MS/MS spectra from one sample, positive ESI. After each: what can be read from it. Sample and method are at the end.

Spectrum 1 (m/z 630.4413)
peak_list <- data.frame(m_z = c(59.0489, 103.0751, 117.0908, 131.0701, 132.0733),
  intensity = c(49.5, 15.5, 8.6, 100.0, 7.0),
  annotation = c("C3H7O+", "C5H11O2+", "C6H13O2+", "C6H11O3+", NA))
Ion C30H64NO12+, likely [M+NH4]+ of C30H60O12; structure open. Eluted at 935 s.
Possible structures for C30H60O12 [M+NH4]+ (probability): CC(O)COC(C)COC(C)COC(C)COC(C)COC(C)COC(C)COC(C)COC(C)COC(C)C(=O)O (in silico): 11%; CC(O)COC(C)COC(C)COC(C)COC(C)COC(C)COC(C)COC(C)COC(C)COCCC(=O)O: 4%; other: 85%

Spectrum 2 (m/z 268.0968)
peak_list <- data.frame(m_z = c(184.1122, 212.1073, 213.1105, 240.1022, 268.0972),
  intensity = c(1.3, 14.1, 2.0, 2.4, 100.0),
  annotation = c("C13H14N+ (C3O3 lost)", "C14H14NO+ (C2O2 lost)", NA, "C15H14NO2+ (CO lost)", "C16H14NO3+ precursor"))
Composition C16H14NO3+; not identified further. Likely class: Coumarins and derivatives. Eluted at 937 s.
Possible structures for C16H15NO4 [M+H-H2O]+ (probability): Coumarin 343, O=C(O)c1cc2cc3c4c(c2oc1=O)CCCN4CCC3: 30%; other: 70%

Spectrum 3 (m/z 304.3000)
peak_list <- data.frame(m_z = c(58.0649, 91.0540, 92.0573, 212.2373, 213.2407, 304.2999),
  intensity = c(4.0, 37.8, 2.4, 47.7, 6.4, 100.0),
  annotation = c("C3H8N+", "C7H7+", NA, "C14H30N+ (C7H8 lost)", NA, "C21H38N+ precursor"))
Benzododecinium, CCCCCCCCCCCC[N+](C)(C)Cc1ccccc1 or a close isomer (C21H38N, [M]+). Eluted at 941 s.
Possible structures for C21H38N [M]+ (probability): Benzododecinium, CCCCCCCCCCCC[N+](C)(C)Cc1ccccc1: 94%; other: 6%

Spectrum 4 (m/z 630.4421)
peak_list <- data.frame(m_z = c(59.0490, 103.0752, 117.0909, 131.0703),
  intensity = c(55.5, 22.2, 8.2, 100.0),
  annotation = c("C3H7O+", "C5H11O2+", "C6H13O2+", "C6H11O3+"))
Ion C30H64NO12+, likely [M+NH4]+ of C30H60O12; structure open. Eluted at 944 s.
Possible structures for C30H60O12 [M+NH4]+ (probability): CC(O)COC(C)COC(C)COC(C)COC(C)COC(C)COC(C)COC(C)COC(C)COC(C)C(=O)O (in silico): 11%; CC(O)COC(C)COC(C)COC(C)COC(C)COC(C)COC(C)COC(C)COC(C)COCCC(=O)O: 4%; other: 85%

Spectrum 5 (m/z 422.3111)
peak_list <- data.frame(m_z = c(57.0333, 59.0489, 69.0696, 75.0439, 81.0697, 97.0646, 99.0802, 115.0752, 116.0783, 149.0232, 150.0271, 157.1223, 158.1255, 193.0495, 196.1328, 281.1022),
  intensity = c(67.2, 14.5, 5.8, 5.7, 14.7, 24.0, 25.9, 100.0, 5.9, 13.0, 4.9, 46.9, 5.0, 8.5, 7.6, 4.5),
  annotation = c("C3H5O+", "C3H7O+", "C5H9+", "C3H7O2+", "C6H9+", "C6H9O+", "C6H11O+", "C6H11O2+", NA, "C8H5O3+", NA, "C9H17O2+", NA, NA, "C11H18NO2+", NA))
Ion C21H44NO7+, likely [M+NH4]+ of C21H40O7; structure open. Eluted at 949 s.

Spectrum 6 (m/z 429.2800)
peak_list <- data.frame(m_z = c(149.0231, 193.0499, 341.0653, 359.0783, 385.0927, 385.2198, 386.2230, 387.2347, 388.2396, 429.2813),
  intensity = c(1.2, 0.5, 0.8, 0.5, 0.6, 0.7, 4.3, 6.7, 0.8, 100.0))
No confident match or formula. Eluted at 949 s.

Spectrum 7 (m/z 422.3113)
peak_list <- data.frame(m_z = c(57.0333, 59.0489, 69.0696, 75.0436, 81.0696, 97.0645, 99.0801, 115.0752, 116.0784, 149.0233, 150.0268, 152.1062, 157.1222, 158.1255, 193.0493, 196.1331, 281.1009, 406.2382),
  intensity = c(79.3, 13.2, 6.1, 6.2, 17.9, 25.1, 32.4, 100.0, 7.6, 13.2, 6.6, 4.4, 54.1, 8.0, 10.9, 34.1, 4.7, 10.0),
  annotation = c("C3H5O+", "C3H7O+", "C5H9+", "C3H7O2+", "C6H9+", "C6H9O+", "C6H11O+", "C6H11O2+", NA, "C8H5O3+", NA, "C9H14NO+", "C9H17O2+", NA, NA, "C11H18NO2+", NA, NA))
Composition C21H44NO7+; not identified further. Eluted at 950 s.

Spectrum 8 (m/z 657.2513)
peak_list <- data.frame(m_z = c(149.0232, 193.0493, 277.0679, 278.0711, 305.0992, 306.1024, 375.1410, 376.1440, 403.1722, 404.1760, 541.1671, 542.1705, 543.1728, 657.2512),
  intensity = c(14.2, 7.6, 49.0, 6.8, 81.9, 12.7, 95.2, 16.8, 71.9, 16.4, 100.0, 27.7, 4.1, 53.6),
  annotation = c("C8H5O3+", "C10H9O4+", "C12H14NaO6+", NA, "C14H18NaO6+", NA, "C18H24NaO7+", NA, "C20H28NaO7+", NA, "C26H30NaO11+ (C6H12O2 lost)", NA, NA, "C32H42NaO13+ precursor"))
Ion C32H42NaO13+, likely [M+Na]+ of C32H42O13; structure open. Eluted at 956 s.

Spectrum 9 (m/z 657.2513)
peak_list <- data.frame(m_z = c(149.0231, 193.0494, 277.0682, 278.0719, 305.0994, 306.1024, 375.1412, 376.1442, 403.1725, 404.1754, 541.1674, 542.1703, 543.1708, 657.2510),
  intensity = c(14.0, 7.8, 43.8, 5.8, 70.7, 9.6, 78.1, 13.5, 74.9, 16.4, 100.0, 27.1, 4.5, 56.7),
  annotation = c("C8H5O3+", "C10H9O4+", "C12H14NaO6+", NA, "C14H18NaO6+", NA, "C18H24NaO7+", NA, "C20H28NaO7+", NA, "C26H30NaO11+ (C6H12O2 lost)", NA, NA, "C32H42NaO13+ precursor"))
Ion C32H42NaO13+, likely [M+Na]+ of C32H42O13; structure open. Eluted at 957 s.

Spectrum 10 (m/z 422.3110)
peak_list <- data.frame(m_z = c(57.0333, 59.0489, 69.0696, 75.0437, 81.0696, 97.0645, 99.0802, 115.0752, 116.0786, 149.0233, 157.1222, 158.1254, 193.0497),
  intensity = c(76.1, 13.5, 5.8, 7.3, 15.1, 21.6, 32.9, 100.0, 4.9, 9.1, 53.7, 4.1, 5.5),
  annotation = c("C3H5O+", "C3H7O+", "C5H9+", "C3H7O2+", "C6H9+", "C6H9O+", "C6H11O+", "C6H11O2+", NA, "C8H5O3+", "C9H17O2+", NA, NA))
Ion C21H44NO7+, likely [M+NH4]+ of C21H40O7; structure open. Eluted at 959 s.

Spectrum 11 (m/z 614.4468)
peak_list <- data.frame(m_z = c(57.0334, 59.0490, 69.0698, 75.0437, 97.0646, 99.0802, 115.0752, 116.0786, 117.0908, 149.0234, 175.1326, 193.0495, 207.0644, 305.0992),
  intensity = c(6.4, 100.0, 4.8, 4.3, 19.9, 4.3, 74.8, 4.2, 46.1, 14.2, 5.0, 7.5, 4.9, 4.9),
  annotation = c("C3H5O+", "C3H7O+", "C5H9+", "C3H7O2+", "C6H9O+", "C6H11O+", "C6H11O2+", NA, "C6H13O2+", "C8H5O3+", "C9H19O3+", "C10H9O4+", "C11H11O4+", NA))
Ion C30H64NO11+, likely [M+NH4]+ of C30H60O11; structure open. Likely class: Organooxygen compounds. Eluted at 960 s.
Possible structures for C30H60O11 [M+NH4]+ (probability): CC(O)COC(C)COC(C)COC(C)COC(C)COC(C)COC(C)COC(C)COC(C)COCC1CO1 (in silico): 16%; CC(CO)OCC(C)OCC(C)OCC(C)OCC(C)OCC(C)OCC(C)OCC(C)OCC(C)OCC1CO1 (in silico): 6%; other: 78%

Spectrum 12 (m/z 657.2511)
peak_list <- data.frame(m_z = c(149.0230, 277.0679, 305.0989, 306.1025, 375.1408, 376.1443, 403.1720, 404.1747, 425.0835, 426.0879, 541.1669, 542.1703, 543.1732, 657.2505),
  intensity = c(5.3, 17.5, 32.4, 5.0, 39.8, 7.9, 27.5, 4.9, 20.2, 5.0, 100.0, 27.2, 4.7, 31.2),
  annotation = c("C8H5O3+", "C12H14NaO6+", "C14H18NaO6+", NA, "C18H24NaO7+", NA, "C20H28NaO7+", NA, "C20H18NaO9+", NA, "C26H30NaO11+ (C6H12O2 lost)", NA, NA, "C32H42NaO13+ precursor"))
Ion C32H42NaO13+, likely [M+Na]+ of C32H42O13; structure open. Eluted at 964 s.

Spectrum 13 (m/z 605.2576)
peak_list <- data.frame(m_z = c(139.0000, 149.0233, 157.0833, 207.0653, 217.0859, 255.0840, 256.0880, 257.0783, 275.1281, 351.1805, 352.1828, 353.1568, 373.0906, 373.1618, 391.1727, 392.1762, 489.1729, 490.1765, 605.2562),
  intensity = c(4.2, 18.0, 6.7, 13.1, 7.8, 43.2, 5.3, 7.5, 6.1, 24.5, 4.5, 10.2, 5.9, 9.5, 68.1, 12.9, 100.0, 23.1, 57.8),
  annotation = c("C4H4NaO4+", "C8H5O3+", "C6H14NaO3+", "C11H11O4+", "C13H13O3+", "C10H16NaO6+", NA, "C13H14NaO4+", "C16H19O4+", "C19H27O6+", NA, "C16H26NaO7+", NA, "C19H26NaO6+", "C19H28NaO7+", NA, "C23H30NaO10+ (C6H12O2 lost)", NA, "C29H42NaO12+ precursor"))
Ion C29H42NaO12+, likely [M+Na]+ of C29H42O12; structure open. Eluted at 968 s.

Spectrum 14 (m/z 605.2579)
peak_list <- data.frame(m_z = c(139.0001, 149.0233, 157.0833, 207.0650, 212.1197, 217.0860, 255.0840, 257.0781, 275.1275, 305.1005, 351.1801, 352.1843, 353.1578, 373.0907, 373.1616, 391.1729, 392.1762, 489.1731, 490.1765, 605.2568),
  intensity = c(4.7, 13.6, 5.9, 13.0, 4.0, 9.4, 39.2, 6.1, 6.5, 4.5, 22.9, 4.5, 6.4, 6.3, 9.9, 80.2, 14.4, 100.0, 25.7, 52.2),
  annotation = c("C4H4NaO4+", "C8H5O3+", "C6H14NaO3+", "C11H11O4+", NA, "C13H13O3+", "C10H16NaO6+", "C13H14NaO4+", "C16H19O4+", NA, "C19H27O6+", NA, "C16H26NaO7+", NA, "C19H26NaO6+", "C19H28NaO7+", NA, "C23H30NaO10+ (C6H12O2 lost)", NA, "C29H42NaO12+ precursor"))
Ion C29H42NaO12+, likely [M+Na]+ of C29H42O12; structure open. Eluted at 969 s.

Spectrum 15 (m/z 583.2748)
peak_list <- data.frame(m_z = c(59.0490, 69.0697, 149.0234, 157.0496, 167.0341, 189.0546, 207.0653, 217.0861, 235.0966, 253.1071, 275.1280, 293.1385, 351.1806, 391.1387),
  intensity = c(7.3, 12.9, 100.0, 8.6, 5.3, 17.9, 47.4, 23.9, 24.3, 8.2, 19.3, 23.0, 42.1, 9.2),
  annotation = c("C3H7O+", "C5H9+", "C8H5O3+", "C7H9O4+", "C8H7O4+", "C11H9O3+", "C11H11O4+", "C13H13O3+", "C13H15O4+", "C13H17O5+", "C16H19O4+", "C16H21O5+", "C19H27O6+", "C20H23O8+ (C9H20O4 lost)"))
Ion C29H43O12+, likely [M+H]+ of C29H42O12; structure open. This ion alone may not settle the call. Eluted at 972 s.

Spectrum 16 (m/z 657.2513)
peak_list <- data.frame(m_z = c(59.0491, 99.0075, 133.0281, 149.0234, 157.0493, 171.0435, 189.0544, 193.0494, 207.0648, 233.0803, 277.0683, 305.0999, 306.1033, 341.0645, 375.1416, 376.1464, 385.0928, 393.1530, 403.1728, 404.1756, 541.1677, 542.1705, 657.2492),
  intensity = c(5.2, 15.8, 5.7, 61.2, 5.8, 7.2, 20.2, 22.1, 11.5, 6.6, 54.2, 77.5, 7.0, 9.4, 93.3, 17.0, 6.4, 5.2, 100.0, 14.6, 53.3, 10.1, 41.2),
  annotation = c("C3H7O+", "C4H3O3+", "C8H5O2+", "C8H5O3+", "C7H9O4+", "C11H7O2+", "C11H9O3+", "C10H9O4+", "C11H11O4+", "C13H13O4+", "C12H14NaO6+", "C14H18NaO6+", NA, "C18H13O7+", "C18H24NaO7+", NA, "C20H17O8+", NA, "C20H28NaO7+", NA, "C26H30NaO11+ (C6H12O2 lost)", NA, "C32H42NaO13+ precursor"))
Ion C32H42NaO13+, likely [M+Na]+ of C32H42O13; structure open. Eluted at 973 s.

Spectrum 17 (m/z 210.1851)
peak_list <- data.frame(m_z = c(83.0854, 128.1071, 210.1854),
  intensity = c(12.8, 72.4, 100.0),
  annotation = c("C6H11+ (C7H13NO lost)", "C7H14NO+ (C6H10 lost)", "C13H24NO+ precursor"))
Ion C13H24NO+, likely [M+H]+ of C13H23NO; structure open. Eluted at 974 s.
Possible structures for C13H23NO [M+H]+ (probability): N,N-dicyclohexylformamide, O=CN(C1CCCCC1)C1CCCCC1: 40%; N-cyclohexylcyclohexanecarboxamide, O=C(NC1CCCCC1)C1CCCCC1: 7%; other: 53%

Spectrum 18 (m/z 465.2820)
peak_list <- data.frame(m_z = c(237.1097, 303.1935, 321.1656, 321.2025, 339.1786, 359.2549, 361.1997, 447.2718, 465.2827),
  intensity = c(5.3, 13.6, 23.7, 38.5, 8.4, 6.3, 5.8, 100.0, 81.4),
  annotation = c("C11H18NaO4+", "C17H28NaO3+ (C7H14O4 lost)", NA, "C17H30NaO4+ (C7H12O3 lost)", "C16H28NaO6+ (C8H14O lost)", "C21H36NaO3+ (C3H6O4 lost)", NA, "C24H40NaO6+ (H2O lost)", "C24H42NaO7+ precursor"))
Ion C24H42NaO7+, likely [M+Na]+ of C24H42O7; structure open. Eluted at 975 s.

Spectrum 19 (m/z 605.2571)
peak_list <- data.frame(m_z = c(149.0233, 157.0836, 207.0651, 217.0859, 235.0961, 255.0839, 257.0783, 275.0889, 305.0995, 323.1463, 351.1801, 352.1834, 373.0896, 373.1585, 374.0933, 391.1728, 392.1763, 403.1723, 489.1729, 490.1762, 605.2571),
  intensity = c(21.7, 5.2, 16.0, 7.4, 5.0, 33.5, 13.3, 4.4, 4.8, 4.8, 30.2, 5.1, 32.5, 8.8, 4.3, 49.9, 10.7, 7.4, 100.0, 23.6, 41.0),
  annotation = c("C8H5O3+", "C6H14NaO3+", "C11H11O4+", "C13H13O3+", "C13H15O4+", "C10H16NaO6+", "C13H14NaO4+", "C13H16NaO5+", "C14H18NaO6+", "C15H24NaO6+", "C19H27O6+", NA, "C17H18NaO8+", NA, NA, "C19H28NaO7+", NA, "C20H28NaO7+", "C23H30NaO10+ (C6H12O2 lost)", NA, "C29H42NaO12+ precursor"))
Ion C29H42NaO12+, likely [M+Na]+ of C29H42O12; structure open. Eluted at 978 s.

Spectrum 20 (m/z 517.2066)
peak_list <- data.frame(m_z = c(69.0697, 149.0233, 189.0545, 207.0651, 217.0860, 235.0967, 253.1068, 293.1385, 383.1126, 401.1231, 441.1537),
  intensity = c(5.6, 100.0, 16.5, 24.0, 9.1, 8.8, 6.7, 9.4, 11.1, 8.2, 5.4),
  annotation = c("C5H9+", "C8H5O3+", "C11H9O3+", "C11H11O4+", "C13H13O3+", "C13H15O4+", "C13H17O5+", "C16H21O5+", "C21H19O7+ (C6H14O3 lost)", "C21H21O8+ (C6H12O2 lost)", "C24H25O8+ (C3H8O2 lost)"))
Tentative composition C27H33O10+. Eluted at 983 s.

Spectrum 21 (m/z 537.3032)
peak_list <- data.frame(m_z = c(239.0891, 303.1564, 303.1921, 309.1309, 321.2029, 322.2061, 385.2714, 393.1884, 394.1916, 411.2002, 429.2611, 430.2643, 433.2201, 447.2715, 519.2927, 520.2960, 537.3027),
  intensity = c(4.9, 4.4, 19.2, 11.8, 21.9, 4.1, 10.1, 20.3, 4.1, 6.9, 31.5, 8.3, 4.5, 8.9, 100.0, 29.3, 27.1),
  annotation = c("C10H16NaO5+", "C16H24NaO4+", "C17H28NaO3+", "C14H22NaO6+", "C17H30NaO4+", NA, "C23H38NaO3+ (C4H8O6 lost)", "C19H30NaO7+ (C8H16O2 lost)", NA, "C21H31O8+ (C6H15NaO lost)", "C24H38NaO5+ (C3H8O4 lost)", NA, "C22H34NaO7+ (C5H12O2 lost)", "C24H40NaO6+ (C3H6O3 lost)", "C27H44NaO8+ (H2O lost)", NA, "C27H46NaO9+ precursor"))
Ion C27H46NaO9+, likely [M+Na]+ of C27H46O9; structure open. Eluted at 985 s.

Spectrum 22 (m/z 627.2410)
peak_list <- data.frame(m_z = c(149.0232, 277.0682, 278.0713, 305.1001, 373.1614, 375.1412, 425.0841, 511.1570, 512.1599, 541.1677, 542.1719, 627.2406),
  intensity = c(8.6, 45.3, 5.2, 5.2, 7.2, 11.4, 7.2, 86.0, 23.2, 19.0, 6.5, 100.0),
  annotation = c("C8H5O3+", "C12H14NaO6+", NA, "C14H18NaO6+", "C19H26NaO6+", "C18H24NaO7+", "C20H18NaO9+", "C25H28NaO10+ (C6H12O2 lost)", NA, "C26H30NaO11+ (C5H10O lost)", NA, "C31H40NaO12+ precursor"))
Ion C31H40NaO12+, likely [M+Na]+ of C31H40O12; structure open. Eluted at 998 s.

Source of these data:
Source given for the study: environmental samples
MS platform: Q Exactive
Preparation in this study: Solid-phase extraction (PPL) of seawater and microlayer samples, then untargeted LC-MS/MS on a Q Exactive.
Sample metadata: material: filter; extract: solid-phase extraction (PPL); setting: seaspray mesocosm
Title: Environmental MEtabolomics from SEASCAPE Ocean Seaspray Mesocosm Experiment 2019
